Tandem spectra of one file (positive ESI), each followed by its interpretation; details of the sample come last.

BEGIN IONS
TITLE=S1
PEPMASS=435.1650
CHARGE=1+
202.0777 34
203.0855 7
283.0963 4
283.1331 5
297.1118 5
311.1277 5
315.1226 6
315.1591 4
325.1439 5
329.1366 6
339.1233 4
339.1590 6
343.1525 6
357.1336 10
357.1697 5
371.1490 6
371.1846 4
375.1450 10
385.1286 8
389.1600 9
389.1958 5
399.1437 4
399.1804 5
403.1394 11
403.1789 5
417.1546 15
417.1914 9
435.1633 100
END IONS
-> Ion formula probably C22H27O9+. Confidence 0.75. Observed at 354 s.
Fragment ions: 283.0963: C17H15O4+; 283.1331: C18H19O3+; 297.1118: C18H17O4+; 311.1277: C19H19O4+; 315.1226: C18H19O5+; 315.1591: C19H23O4+; 325.1439: C20H21O4+; 339.1233: C20H19O5+ loss of C2H8O4; 339.1590: C21H23O4+ loss of CH4O5; 357.1336: C20H21O6+ loss of C2H6O3; 357.1697: C21H25O5+ loss of CH2O4; 371.1490: C21H23O6+ loss of CH2O2 + H2O; 385.1286: C21H21O7+ loss of CH6O2; 389.1600: C21H25O7+ loss of CH2O2; 399.1437: C22H23O7+ loss of 2 H2O; 403.1394: C21H23O8+ loss of CH4O; 417.1546: C22H25O8+ loss of H2O; 435.1633: C22H27O9+ precursor

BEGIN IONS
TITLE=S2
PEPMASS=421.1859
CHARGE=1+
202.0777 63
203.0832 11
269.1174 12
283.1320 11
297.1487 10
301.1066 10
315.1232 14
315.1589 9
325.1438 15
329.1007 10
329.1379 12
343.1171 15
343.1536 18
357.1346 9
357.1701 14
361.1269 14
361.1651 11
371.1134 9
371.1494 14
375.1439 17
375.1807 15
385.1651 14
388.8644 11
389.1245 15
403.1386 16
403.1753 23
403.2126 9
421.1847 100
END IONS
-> C22H29O8+; most likely C22H28O8 as [M+H]+. No structure assigned. Confidence 0.87. Observed at 357 s.
Fragment ions: 269.1174: C17H17O3+; 283.1320: C18H19O3+; 297.1487: C19H21O3+; 301.1066: C17H17O5+; 315.1232: C18H19O5+; 315.1589: C19H23O4+; 325.1438: C20H21O4+ loss of C2H8O4; 329.1379: C19H21O5+ loss of C3H8O3; 343.1171: C19H19O6+ loss of C3H10O2; 343.1536: C20H23O5+ loss of C2H6O3; 357.1701: C21H25O5+ loss of CH2O2 + H2O; 361.1651: C20H25O6+ loss of C2H4O2; 371.1494: C21H23O6+ loss of CH6O2; 375.1439: C20H23O7+ loss of C2H6O; 375.1807: C21H27O6+ loss of CH2O2; 385.1651: C22H25O6+ loss of 2 H2O; 403.1753: C22H27O7+ loss of H2O; 421.1847: C22H29O8+ precursor

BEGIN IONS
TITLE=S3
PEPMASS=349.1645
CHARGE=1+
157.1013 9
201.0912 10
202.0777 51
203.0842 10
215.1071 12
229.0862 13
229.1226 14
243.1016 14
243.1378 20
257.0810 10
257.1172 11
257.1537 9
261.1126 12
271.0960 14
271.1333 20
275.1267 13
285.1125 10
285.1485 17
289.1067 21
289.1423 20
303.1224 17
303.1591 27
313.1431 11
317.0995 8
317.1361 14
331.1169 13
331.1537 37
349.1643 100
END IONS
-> The ion is C19H25O6+. Confidence 1.00. Observed at 355 s.
Fragment ions: 157.1013: C12H13+; 201.0912: C13H13O2+; 215.1071: C14H15O2+; 229.0862: C14H13O3+; 229.1226: C15H17O2+; 243.1016: C15H15O3+; 243.1378: C16H19O2+; 257.1172: C16H17O3+ loss of C3H8O3; 257.1537: C17H21O2+ loss of C2H4O4; 261.1126: C15H17O4+ loss of C4H8O2; 271.0960: C16H15O4+ loss of C3H10O2; 271.1333: C17H19O3+ loss of C2H6O3; 285.1125: C17H17O4+ loss of C2H8O2; 285.1485: C18H21O3+ loss of CH2O2 + H2O; 289.1067: C16H17O5+ loss of C3H8O; 303.1224: C17H19O5+ loss of C2H6O; 303.1591: C18H23O4+ loss of CH2O2; 313.1431: C19H21O4+ loss of 2 H2O; 331.1537: C19H23O5+ loss of H2O; 349.1643: C19H25O6+ precursor

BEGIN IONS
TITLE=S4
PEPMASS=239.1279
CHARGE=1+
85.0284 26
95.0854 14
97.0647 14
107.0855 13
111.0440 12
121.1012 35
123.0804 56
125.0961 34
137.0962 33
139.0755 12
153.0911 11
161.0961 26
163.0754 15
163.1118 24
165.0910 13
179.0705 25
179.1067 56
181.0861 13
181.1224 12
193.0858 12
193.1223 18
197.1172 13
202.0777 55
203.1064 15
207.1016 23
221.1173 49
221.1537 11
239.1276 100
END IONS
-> The ion is C13H19O4+. Confidence 0.99. Observed at 351 s.
Fragment ions: 85.0284: C4H5O2+; 95.0854: C7H11+; 97.0647: C6H9O+; 107.0855: C8H11+; 111.0440: C6H7O2+; 121.1012: C9H13+; 125.0961: C8H13O+; 137.0962: C9H13O+; 139.0755: C8H11O2+; 153.0911: C9H13O2+ loss of C4H6O2; 161.0961: C11H13O+ loss of C2H6O3; 163.0754: C10H11O2+ loss of C3H8O2; 163.1118: C11H15O+ loss of C2H4O3; 165.0910: C10H13O2+ loss of C3H6O2; 179.0705: C10H11O3+ loss of C3H8O; 179.1067: C11H15O2+ loss of C2H4O2; 181.0861: C10H13O3+ loss of C3H6O; 181.1224: C11H17O2+ loss of C2H2O2; 193.0858: C11H13O3+ loss of C2H6O; 193.1223: C12H17O2+ loss of CH2O2; 197.1172: C11H17O3+ loss of C2H2O; 203.1064: C13H15O2+ loss of 2 H2O; 207.1016: C12H15O3+ loss of CH4O; 221.1173: C13H17O3+ loss of H2O; 239.1276: C13H19O4+ precursor

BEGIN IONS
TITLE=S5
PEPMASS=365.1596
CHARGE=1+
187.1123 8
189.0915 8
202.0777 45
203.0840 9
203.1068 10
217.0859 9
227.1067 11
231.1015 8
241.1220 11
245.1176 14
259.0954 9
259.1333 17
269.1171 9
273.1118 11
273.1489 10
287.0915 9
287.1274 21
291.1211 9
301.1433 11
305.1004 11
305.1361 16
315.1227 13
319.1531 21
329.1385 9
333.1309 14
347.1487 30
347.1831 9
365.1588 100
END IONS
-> C19H25O7+; most likely C19H24O7 as [M+H]+. No structure assigned. Confidence 0.93. Observed at 349 s.
Fragment ions: 187.1123: C13H15O+; 189.0915: C12H13O2+; 203.1068: C13H15O2+; 217.0859: C13H13O3+; 227.1067: C15H15O2+; 231.1015: C14H15O3+; 241.1220: C16H17O2+; 245.1176: C15H17O3+; 259.1333: C16H19O3+; 269.1171: C17H17O3+ loss of C2H8O4; 273.1118: C16H17O4+ loss of C3H8O3; 273.1489: C17H21O3+ loss of C2H4O4; 287.0915: C16H15O5+ loss of C3H10O2; 287.1274: C17H19O4+ loss of C2H6O3; 301.1433: C18H21O4+ loss of CH2O2 + H2O; 315.1227: C18H19O5+ loss of CH6O2; 319.1531: C18H23O5+ loss of CH2O2; 329.1385: C19H21O5+ loss of 2 H2O; 347.1487: C19H23O6+ loss of H2O; 365.1588: C19H25O7+ precursor

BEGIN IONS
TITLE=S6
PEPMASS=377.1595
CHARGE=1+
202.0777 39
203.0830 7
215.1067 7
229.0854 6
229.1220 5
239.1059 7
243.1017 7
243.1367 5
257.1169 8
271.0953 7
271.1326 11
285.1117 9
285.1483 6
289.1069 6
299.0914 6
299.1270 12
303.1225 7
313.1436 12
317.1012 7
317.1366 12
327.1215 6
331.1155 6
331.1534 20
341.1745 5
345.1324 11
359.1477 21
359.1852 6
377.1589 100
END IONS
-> The ion is C20H25O7+. Confidence 1.00. Observed at 349 s.
Fragment ions: 215.1067: C14H15O2+; 229.0854: C14H13O3+; 229.1220: C15H17O2+; 239.1059: C16H15O2+; 243.1017: C15H15O3+; 257.1169: C16H17O3+; 271.1326: C17H19O3+; 285.1117: C17H17O4+ loss of C3H8O3; 285.1483: C18H21O3+ loss of C2H4O4; 289.1069: C16H17O5+ loss of C4H8O2; 299.0914: C17H15O5+ loss of C3H10O2; 299.1270: C18H19O4+ loss of C2H6O3; 303.1225: C17H19O5+ loss of C3H6O2; 313.1436: C19H21O4+ loss of CH2O2 + H2O; 317.1012: C17H17O6+ loss of C3H8O; 331.1534: C19H23O5+ loss of CH2O2; 345.1324: C19H21O6+ loss of CH4O; 377.1589: C20H25O7+ precursor

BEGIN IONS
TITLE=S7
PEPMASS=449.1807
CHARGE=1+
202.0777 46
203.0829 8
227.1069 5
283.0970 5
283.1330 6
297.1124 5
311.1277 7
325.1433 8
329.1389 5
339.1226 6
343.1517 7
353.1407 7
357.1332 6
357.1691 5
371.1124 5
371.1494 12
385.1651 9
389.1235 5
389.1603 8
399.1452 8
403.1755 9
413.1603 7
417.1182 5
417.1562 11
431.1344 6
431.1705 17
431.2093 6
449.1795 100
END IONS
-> The ion is C23H29O9+. Confidence 0.97. Observed at 352 s.
Fragment ions: 227.1069: C15H15O2+; 283.0970: C17H15O4+; 283.1330: C18H19O3+; 297.1124: C18H17O4+; 311.1277: C19H19O4+; 325.1433: C20H21O4+; 329.1389: C19H21O5+; 339.1226: C20H19O5+; 357.1332: C20H21O6+ loss of C3H8O3; 357.1691: C21H25O5+ loss of C2H4O4; 371.1124: C20H19O7+ loss of C3H10O2; 371.1494: C21H23O6+ loss of C2H6O3; 385.1651: C22H25O6+ loss of CH2O2 + H2O; 389.1235: C20H21O8+ loss of C3H8O; 389.1603: C21H25O7+ loss of C2H4O2; 403.1755: C22H27O7+ loss of CH2O2; 413.1603: C23H25O7+ loss of 2 H2O; 431.1705: C23H27O8+ loss of H2O; 449.1795: C23H29O9+ precursor

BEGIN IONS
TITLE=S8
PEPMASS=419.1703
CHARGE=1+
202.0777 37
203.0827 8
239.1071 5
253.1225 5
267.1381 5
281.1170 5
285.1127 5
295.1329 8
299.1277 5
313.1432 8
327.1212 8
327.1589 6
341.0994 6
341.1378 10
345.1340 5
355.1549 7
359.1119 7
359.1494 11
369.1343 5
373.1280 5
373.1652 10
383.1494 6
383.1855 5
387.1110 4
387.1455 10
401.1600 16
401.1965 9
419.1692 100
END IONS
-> C22H27O8+; most likely C22H26O8 as [M+H]+. No structure assigned. Confidence 0.82. Observed at 349 s.
Fragment ions: 239.1071: C16H15O2+; 253.1225: C17H17O2+; 267.1381: C18H19O2+; 281.1170: C18H17O3+; 285.1127: C17H17O4+; 295.1329: C19H19O3+; 299.1277: C18H19O4+; 313.1432: C19H21O4+; 327.1589: C20H23O4+ loss of C2H4O4; 341.1378: C20H21O5+ loss of C2H6O3; 345.1340: C19H21O6+ loss of C3H6O2; 355.1549: C21H23O5+ loss of CH2O2 + H2O; 359.1119: C19H19O7+ loss of C3H8O; 359.1494: C20H23O6+ loss of C2H4O2; 373.1280: C20H21O7+ loss of C2H6O; 373.1652: C21H25O6+ loss of CH2O2; 383.1494: C22H23O6+ loss of 2 H2O; 401.1600: C22H25O7+ loss of H2O; 419.1692: C22H27O8+ precursor

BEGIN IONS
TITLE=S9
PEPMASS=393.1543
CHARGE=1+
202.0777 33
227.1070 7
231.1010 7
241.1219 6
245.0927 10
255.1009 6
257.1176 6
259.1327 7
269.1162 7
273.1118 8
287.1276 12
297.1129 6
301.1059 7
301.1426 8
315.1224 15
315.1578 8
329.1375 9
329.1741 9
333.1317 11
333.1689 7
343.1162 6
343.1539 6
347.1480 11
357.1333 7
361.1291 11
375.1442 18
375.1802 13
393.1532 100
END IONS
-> The ion is C20H25O8+. Confidence 1.00. Observed at 352 s.
Fragment ions: 227.1070: C15H15O2+; 231.1010: C14H15O3+; 241.1219: C16H17O2+; 255.1009: C16H15O3+; 257.1176: C16H17O3+; 259.1327: C16H19O3+; 269.1162: C17H17O3+; 273.1118: C16H17O4+; 287.1276: C17H19O4+; 297.1129: C18H17O4+ loss of C2H8O4; 301.1426: C18H21O4+ loss of C2H4O4; 315.1224: C18H19O5+ loss of C2H6O3; 329.1375: C19H21O5+ loss of CH2O2 + H2O; 347.1480: C19H23O6+ loss of CH2O2; 357.1333: C20H21O6+ loss of 2 H2O; 361.1291: C19H21O7+ loss of CH4O; 375.1442: C20H23O7+ loss of H2O; 393.1532: C20H25O8+ precursor

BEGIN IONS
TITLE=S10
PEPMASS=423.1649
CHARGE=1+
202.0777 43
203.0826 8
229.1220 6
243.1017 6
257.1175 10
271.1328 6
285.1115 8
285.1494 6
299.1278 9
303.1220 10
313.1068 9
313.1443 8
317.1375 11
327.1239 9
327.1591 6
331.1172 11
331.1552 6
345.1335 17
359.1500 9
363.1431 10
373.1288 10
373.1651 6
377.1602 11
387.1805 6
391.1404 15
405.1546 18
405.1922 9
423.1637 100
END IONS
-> C21H27O9+; most likely C21H26O9 as [M+H]+. No structure assigned. Confidence 0.87. Observed at 357 s.
Fragment ions: 229.1220: C15H17O2+; 243.1017: C15H15O3+; 257.1175: C16H17O3+; 271.1328: C17H19O3+; 285.1115: C17H17O4+; 285.1494: C18H21O3+; 299.1278: C18H19O4+; 303.1220: C17H19O5+; 313.1068: C18H17O5+; 313.1443: C19H21O4+; 317.1375: C18H21O5+; 327.1591: C20H23O4+ loss of CH4O5; 331.1172: C18H19O6+ loss of C3H8O3; 345.1335: C19H21O6+ loss of C2H6O3; 363.1431: C19H23O7+ loss of C2H4O2; 373.1288: C20H21O7+ loss of CH6O2; 377.1602: C20H25O7+ loss of CH2O2; 405.1546: C21H25O8+ loss of H2O; 423.1637: C21H27O9+ precursor

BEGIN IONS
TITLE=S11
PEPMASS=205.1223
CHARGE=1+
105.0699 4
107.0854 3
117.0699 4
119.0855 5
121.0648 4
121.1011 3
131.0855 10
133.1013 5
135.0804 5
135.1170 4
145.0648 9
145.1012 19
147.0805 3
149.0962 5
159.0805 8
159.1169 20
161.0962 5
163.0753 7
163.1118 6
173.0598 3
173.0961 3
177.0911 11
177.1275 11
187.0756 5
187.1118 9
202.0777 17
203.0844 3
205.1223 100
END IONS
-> The ion is C13H17O2+. Confidence 1.00. Observed at 353 s.
Fragment ions: 105.0699: C8H9+; 107.0854: C8H11+ loss of C5H6O2; 117.0699: C9H9+ loss of C4H8O2; 119.0855: C9H11+ loss of C4H6O2; 121.0648: C8H9O+ loss of C5H8O; 121.1011: C9H13+ loss of C4H4O2; 131.0855: C10H11+ loss of C3H6O2; 133.1013: C10H13+ loss of C3H4O2; 135.0804: C9H11O+ loss of C4H6O; 135.1170: C10H15+ loss of C3H2O2; 145.0648: C10H9O+ loss of C3H8O; 145.1012: C11H13+ loss of C2H4O2; 147.0805: C10H11O+ loss of C3H6O; 149.0962: C10H13O+ loss of C3H4O; 159.0805: C11H11O+ loss of C2H6O; 159.1169: C12H15+ loss of CH2O2; 161.0962: C11H13O+ loss of C2H4O; 163.0753: C10H11O2+ loss of C3H6; 163.1118: C11H15O+ loss of C2H2O; 173.0961: C12H13O+ loss of CH4O; 177.0911: C11H13O2+ loss of C2H4; 177.1275: C12H17O+ loss of CO; 187.1118: C13H15O+ loss of H2O; 205.1223: C13H17O2+ precursor

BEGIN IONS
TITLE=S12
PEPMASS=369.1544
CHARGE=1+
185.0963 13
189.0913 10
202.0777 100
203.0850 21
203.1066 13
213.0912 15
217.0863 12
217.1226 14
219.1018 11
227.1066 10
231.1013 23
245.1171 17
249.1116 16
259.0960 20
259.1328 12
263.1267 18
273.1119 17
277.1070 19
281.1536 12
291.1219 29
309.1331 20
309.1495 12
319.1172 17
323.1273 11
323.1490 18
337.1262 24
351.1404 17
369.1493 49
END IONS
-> C18H25O8+; most likely C18H24O8 as [M+H]+. No structure assigned. Confidence 0.87. Observed at 350 s.
Fragment ions: 185.0963: C13H13O+; 189.0913: C12H13O2+; 203.1066: C13H15O2+; 217.0863: C13H13O3+; 217.1226: C14H17O2+; 219.1018: C13H15O3+; 227.1066: C15H15O2+; 231.1013: C14H15O3+; 245.1171: C15H17O3+; 249.1116: C14H17O4+; 259.0960: C15H15O4+; 259.1328: C16H19O3+; 273.1119: C16H17O4+ loss of C2H8O4; 277.1070: C15H17O5+ loss of C3H8O3; 291.1219: C16H19O5+ loss of C2H6O3; 309.1331: C16H21O6+ loss of C2H4O2; 319.1172: C17H19O6+ loss of CH6O2; 323.1490: C17H23O6+ loss of CH2O2

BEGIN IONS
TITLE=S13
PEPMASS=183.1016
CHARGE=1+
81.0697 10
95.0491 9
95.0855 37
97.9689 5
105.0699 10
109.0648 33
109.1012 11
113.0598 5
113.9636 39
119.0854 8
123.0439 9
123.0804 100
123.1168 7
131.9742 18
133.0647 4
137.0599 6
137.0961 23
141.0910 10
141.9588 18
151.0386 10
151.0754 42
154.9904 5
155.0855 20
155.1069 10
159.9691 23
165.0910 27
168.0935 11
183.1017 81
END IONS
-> The ion is C10H15O3+. Confidence 0.98. Observed at 354 s.
Fragment ions: 81.0697: C6H9+; 95.0491: C6H7O+ loss of C4H8O2; 95.0855: C7H11+ loss of C3H4O3; 105.0699: C8H9+ loss of C2H6O3; 109.0648: C7H9O+ loss of C3H6O2; 109.1012: C8H13+ loss of C2H2O3; 113.0598: C6H9O2+ loss of C4H6O; 119.0854: C9H11+ loss of CH2O2 + H2O; 123.0439: C7H7O2+ loss of C3H8O; 133.0647: C9H9O+ loss of CH6O2; 137.0599: C8H9O2+ loss of C2H6O; 137.0961: C9H13O+ loss of CH2O2; 141.0910: C8H13O2+ loss of C2H2O; 151.0754: C9H11O2+ loss of CH4O; 155.1069: C9H15O2+ loss of CO; 165.0910: C10H13O2+ loss of H2O; 183.1017: C10H15O3+ precursor

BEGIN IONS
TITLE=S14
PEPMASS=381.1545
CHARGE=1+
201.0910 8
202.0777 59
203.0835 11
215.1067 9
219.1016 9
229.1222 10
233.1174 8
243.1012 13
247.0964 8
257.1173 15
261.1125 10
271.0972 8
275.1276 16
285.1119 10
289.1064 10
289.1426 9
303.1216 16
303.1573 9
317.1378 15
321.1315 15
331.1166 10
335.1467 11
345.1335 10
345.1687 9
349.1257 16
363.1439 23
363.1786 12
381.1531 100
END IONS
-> C19H25O8+; most likely C19H24O8 as [M+H]+. No structure assigned. Confidence 0.95. Observed at 350 s.
Fragment ions: 201.0910: C13H13O2+; 215.1067: C14H15O2+; 219.1016: C13H15O3+; 229.1222: C15H17O2+; 233.1174: C14H17O3+; 243.1012: C15H15O3+; 247.0964: C14H15O4+; 257.1173: C16H17O3+; 261.1125: C15H17O4+; 271.0972: C16H15O4+; 275.1276: C16H19O4+; 285.1119: C17H17O4+ loss of C2H8O4; 289.1064: C16H17O5+ loss of C3H8O3; 289.1426: C17H21O4+ loss of C2H4O4; 317.1378: C18H21O5+ loss of CH2O2 + H2O; 331.1166: C18H19O6+ loss of CH6O2; 345.1335: C19H21O6+ loss of 2 H2O; 363.1439: C19H23O7+ loss of H2O; 381.1531: C19H25O8+ precursor

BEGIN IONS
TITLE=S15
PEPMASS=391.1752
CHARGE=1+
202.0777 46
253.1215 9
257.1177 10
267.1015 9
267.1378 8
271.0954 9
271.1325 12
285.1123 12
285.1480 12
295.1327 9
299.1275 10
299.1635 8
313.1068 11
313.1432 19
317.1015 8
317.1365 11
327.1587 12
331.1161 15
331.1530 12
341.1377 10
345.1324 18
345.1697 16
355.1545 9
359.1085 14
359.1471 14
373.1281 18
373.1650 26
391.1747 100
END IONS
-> C21H27O7+; most likely C21H26O7 as [M+H]+. No structure assigned. Confidence 0.94. Observed at 348 s.
Ranked candidates for C21H26O7 [M+H]+: 0.13 Salvinorin B, COC(=O)C1CC(O)C(=O)C2C1(C)CCC1C(=O)OC(c3ccoc3)CC12C; 0.03 COC1=CC(O)C2CC3OC(=O)CC4C(C)=C(OC)C(=O)C(C2(C)C1=O)C34C; 0.84 other
Fragment ions: 253.1215: C17H17O2+; 257.1177: C16H17O3+; 267.1378: C18H19O2+; 271.1325: C17H19O3+; 285.1123: C17H17O4+; 285.1480: C18H21O3+; 295.1327: C19H19O3+ loss of C2H8O4; 299.1275: C18H19O4+ loss of C3H8O3; 299.1635: C19H23O3+ loss of C2H4O4; 313.1068: C18H17O5+ loss of C3H10O2; 313.1432: C19H21O4+ loss of C2H6O3; 317.1015: C17H17O6+ loss of C4H10O; 327.1587: C20H23O4+ loss of CH2O2 + H2O; 331.1530: C19H23O5+ loss of C2H4O2; 341.1377: C20H21O5+ loss of CH6O2; 345.1324: C19H21O6+ loss of C2H6O; 345.1697: C20H25O5+ loss of CH2O2; 355.1545: C21H23O5+ loss of 2 H2O; 373.1650: C21H25O6+ loss of H2O; 391.1747: C21H27O7+ precursor

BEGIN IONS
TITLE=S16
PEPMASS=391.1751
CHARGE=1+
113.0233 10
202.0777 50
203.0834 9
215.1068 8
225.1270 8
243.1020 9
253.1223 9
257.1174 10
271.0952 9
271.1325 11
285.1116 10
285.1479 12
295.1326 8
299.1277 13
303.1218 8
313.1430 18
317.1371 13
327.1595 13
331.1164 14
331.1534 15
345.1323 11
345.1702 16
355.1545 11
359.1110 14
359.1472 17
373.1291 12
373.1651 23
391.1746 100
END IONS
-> The ion is C21H27O7+. Confidence 1.00. Observed at 356 s.
Fragment ions: 113.0233: C5H5O3+; 215.1068: C14H15O2+; 225.1270: C16H17O+; 243.1020: C15H15O3+; 253.1223: C17H17O2+; 257.1174: C16H17O3+; 271.1325: C17H19O3+; 285.1116: C17H17O4+; 285.1479: C18H21O3+; 295.1326: C19H19O3+ loss of C2H8O4; 299.1277: C18H19O4+ loss of C3H8O3; 303.1218: C17H19O5+ loss of C4H8O2; 313.1430: C19H21O4+ loss of C2H6O3; 327.1595: C20H23O4+ loss of CH2O2 + H2O; 331.1534: C19H23O5+ loss of C2H4O2; 345.1323: C19H21O6+ loss of C2H6O; 345.1702: C20H25O5+ loss of CH2O2; 355.1545: C21H23O5+ loss of 2 H2O; 373.1651: C21H25O6+ loss of H2O; 391.1746: C21H27O7+ precursor

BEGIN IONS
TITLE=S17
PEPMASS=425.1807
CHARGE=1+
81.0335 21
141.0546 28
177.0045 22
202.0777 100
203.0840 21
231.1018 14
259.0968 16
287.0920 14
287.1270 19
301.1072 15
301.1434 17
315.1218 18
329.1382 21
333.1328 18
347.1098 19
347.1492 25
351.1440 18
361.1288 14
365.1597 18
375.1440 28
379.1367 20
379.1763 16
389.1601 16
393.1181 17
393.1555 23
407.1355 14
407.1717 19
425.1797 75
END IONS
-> C21H29O9+; most likely C21H28O9 as [M+H]+. No structure assigned. Confidence 0.82. Observed at 356 s.
Fragment ions: 81.0335: C5H5O+; 141.0546: C7H9O3+; 231.1018: C14H15O3+; 259.0968: C15H15O4+; 287.1270: C17H19O4+; 301.1434: C18H21O4+; 315.1218: C18H19O5+; 329.1382: C19H21O5+ loss of C2H8O4; 333.1328: C18H21O6+ loss of C3H8O3; 347.1492: C19H23O6+ loss of C2H6O3; 351.1440: C18H23O7+ loss of C3H6O2; 361.1288: C19H21O7+ loss of C2H8O2; 365.1597: C19H25O7+ loss of C2H4O2; 375.1440: C20H23O7+ loss of CH6O2; 389.1601: C21H25O7+ loss of 2 H2O; 393.1555: C20H25O8+ loss of CH4O; 425.1797: C21H29O9+ precursor

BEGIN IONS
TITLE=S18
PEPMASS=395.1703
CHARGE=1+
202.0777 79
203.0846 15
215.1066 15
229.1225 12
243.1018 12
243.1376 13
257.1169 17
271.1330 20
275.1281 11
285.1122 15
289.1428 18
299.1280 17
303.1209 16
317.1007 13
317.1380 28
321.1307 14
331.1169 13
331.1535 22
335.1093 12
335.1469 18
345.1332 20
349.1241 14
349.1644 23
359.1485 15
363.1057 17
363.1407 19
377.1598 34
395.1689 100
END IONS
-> C20H27O8+; most likely C20H26O8 as [M+H]+. No structure assigned. Confidence 0.92. Observed at 352 s.
Fragment ions: 215.1066: C14H15O2+; 229.1225: C15H17O2+; 243.1018: C15H15O3+; 243.1376: C16H19O2+; 257.1169: C16H17O3+; 271.1330: C17H19O3+; 275.1281: C16H19O4+; 285.1122: C17H17O4+; 289.1428: C17H21O4+; 299.1280: C18H19O4+ loss of C2H8O4; 317.1380: C18H21O5+ loss of C2H6O3; 331.1169: C18H19O6+ loss of C2H8O2; 331.1535: C19H23O5+ loss of CH2O2 + H2O; 345.1332: C19H21O6+ loss of CH6O2; 349.1644: C19H25O6+ loss of CH2O2; 359.1485: C20H23O6+ loss of 2 H2O; 377.1598: C20H25O7+ loss of H2O; 395.1689: C20H27O8+ precursor

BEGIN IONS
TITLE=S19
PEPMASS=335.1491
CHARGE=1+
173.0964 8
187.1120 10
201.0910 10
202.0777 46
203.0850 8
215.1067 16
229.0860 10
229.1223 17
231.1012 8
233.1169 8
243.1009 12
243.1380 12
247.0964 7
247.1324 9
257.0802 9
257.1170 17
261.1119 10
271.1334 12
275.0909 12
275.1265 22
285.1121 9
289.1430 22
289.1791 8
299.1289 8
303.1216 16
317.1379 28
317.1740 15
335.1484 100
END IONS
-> The ion is C18H23O6+. Confidence 0.99. Observed at 349 s.
Fragment ions: 173.0964: C12H13O+; 187.1120: C13H15O+; 201.0910: C13H13O2+; 215.1067: C14H15O2+; 229.0860: C14H13O3+; 229.1223: C15H17O2+; 231.1012: C14H15O3+; 233.1169: C14H17O3+; 243.1009: C15H15O3+ loss of C3H8O3; 243.1380: C16H19O2+ loss of C2H4O4; 247.0964: C14H15O4+ loss of C4H8O2; 247.1324: C15H19O3+ loss of C3H4O3; 257.0802: C15H13O4+ loss of C3H10O2; 257.1170: C16H17O3+ loss of C2H6O3; 261.1119: C15H17O4+ loss of C3H6O2; 271.1334: C17H19O3+ loss of CH2O2 + H2O; 275.0909: C15H15O5+ loss of C3H8O; 285.1121: C17H17O4+ loss of CH6O2; 289.1430: C17H21O4+ loss of CH2O2; 317.1379: C18H21O5+ loss of H2O; 335.1484: C18H23O6+ precursor

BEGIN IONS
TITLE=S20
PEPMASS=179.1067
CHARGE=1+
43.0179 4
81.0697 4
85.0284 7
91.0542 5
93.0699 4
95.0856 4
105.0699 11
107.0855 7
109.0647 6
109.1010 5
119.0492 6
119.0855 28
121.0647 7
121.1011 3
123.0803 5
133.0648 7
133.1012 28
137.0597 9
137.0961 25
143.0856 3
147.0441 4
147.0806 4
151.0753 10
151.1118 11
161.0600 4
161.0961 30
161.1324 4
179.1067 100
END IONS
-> The ion is C11H15O2+. Confidence 1.00. Observed at 352 s.
Fragment ions: 43.0179: C2H3O+; 81.0697: C6H9+ loss of C5H6O2; 85.0284: C4H5O2+ loss of C7H10; 91.0542: C7H7+ loss of C4H8O2; 93.0699: C7H9+ loss of C4H6O2; 95.0856: C7H11+ loss of C4H4O2; 105.0699: C8H9+ loss of C3H6O2; 107.0855: C8H11+ loss of C3H4O2; 109.0647: C7H9O+ loss of C4H6O; 109.1010: C8H13+ loss of C3H2O2; 119.0492: C8H7O+ loss of C3H8O; 119.0855: C9H11+ loss of C2H4O2; 121.0647: C8H9O+ loss of C3H6O; 121.1011: C9H13+ loss of C2H2O2; 133.0648: C9H9O+ loss of C2H6O; 133.1012: C10H13+ loss of CH2O2; 137.0597: C8H9O2+ loss of C3H6; 137.0961: C9H13O+ loss of C2H2O; 143.0856: C11H11+ loss of 2 H2O; 147.0806: C10H11O+ loss of CH4O; 151.0753: C9H11O2+ loss of C2H4; 151.1118: C10H15O+ loss of CO; 161.0961: C11H13O+ loss of H2O; 179.1067: C11H15O2+ precursor

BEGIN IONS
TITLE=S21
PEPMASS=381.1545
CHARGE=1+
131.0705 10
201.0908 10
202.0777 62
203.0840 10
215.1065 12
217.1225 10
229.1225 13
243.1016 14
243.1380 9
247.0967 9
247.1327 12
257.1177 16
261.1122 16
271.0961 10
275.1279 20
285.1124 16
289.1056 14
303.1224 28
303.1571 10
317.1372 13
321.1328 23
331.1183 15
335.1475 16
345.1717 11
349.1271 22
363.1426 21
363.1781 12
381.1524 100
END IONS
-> C19H25O8+; most likely C19H24O8 as [M+H]+. No structure assigned. Confidence 0.94. Observed at 355 s.
Fragment ions: 131.0705: C6H11O3+; 201.0908: C13H13O2+; 215.1065: C14H15O2+; 217.1225: C14H17O2+; 229.1225: C15H17O2+; 243.1016: C15H15O3+; 243.1380: C16H19O2+; 247.0967: C14H15O4+; 247.1327: C15H19O3+; 257.1177: C16H17O3+; 261.1122: C15H17O4+; 271.0961: C16H15O4+; 275.1279: C16H19O4+; 285.1124: C17H17O4+ loss of C2H8O4; 303.1224: C17H19O5+ loss of C2H6O3; 321.1328: C17H21O6+ loss of C2H4O2; 331.1183: C18H19O6+ loss of CH6O2; 349.1271: C18H21O7+ loss of CH4O; 381.1524: C19H25O8+ precursor

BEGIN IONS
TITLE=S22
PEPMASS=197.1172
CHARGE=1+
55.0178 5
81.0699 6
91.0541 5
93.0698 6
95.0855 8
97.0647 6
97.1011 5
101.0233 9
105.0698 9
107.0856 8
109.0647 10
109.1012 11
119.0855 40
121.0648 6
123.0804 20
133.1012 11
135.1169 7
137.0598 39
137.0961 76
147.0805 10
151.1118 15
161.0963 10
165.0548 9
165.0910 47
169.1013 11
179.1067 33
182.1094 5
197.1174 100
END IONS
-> The ion is C11H17O3+. Confidence 1.00. Observed at 351 s.
Fragment ions: 55.0178: C3H3O+; 81.0699: C6H9+; 91.0541: C7H7+; 93.0698: C7H9+; 95.0855: C7H11+; 97.0647: C6H9O+; 97.1011: C7H13+; 101.0233: C4H5O3+ loss of C7H12; 105.0698: C8H9+ loss of C3H8O3; 107.0856: C8H11+ loss of C3H6O3; 109.0647: C7H9O+ loss of C4H8O2; 109.1012: C8H13+ loss of C3H4O3; 119.0855: C9H11+ loss of C2H6O3; 121.0648: C8H9O+ loss of C3H8O2; 133.1012: C10H13+ loss of CH2O2 + H2O; 135.1169: C10H15+ loss of CH2O3; 137.0598: C8H9O2+ loss of C3H8O; 137.0961: C9H13O+ loss of C2H4O2; 147.0805: C10H11O+ loss of CH6O2; 151.1118: C10H15O+ loss of CH2O2; 161.0963: C11H13O+ loss of 2 H2O; 165.0910: C10H13O2+ loss of CH4O; 179.1067: C11H15O2+ loss of H2O; 197.1174: C11H17O3+ precursor

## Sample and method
Listed for the study as a whole: Synechococcus, environmental samples
Acquired on: Orbitrap Exploris 480
Sample: material: DOM extract with low algal extract (5 ug); method: Pos mode, MS2, Orbitrap Exploris 480, C18
Title: DOM Interlab Ring Trial LCMS - Lab 26
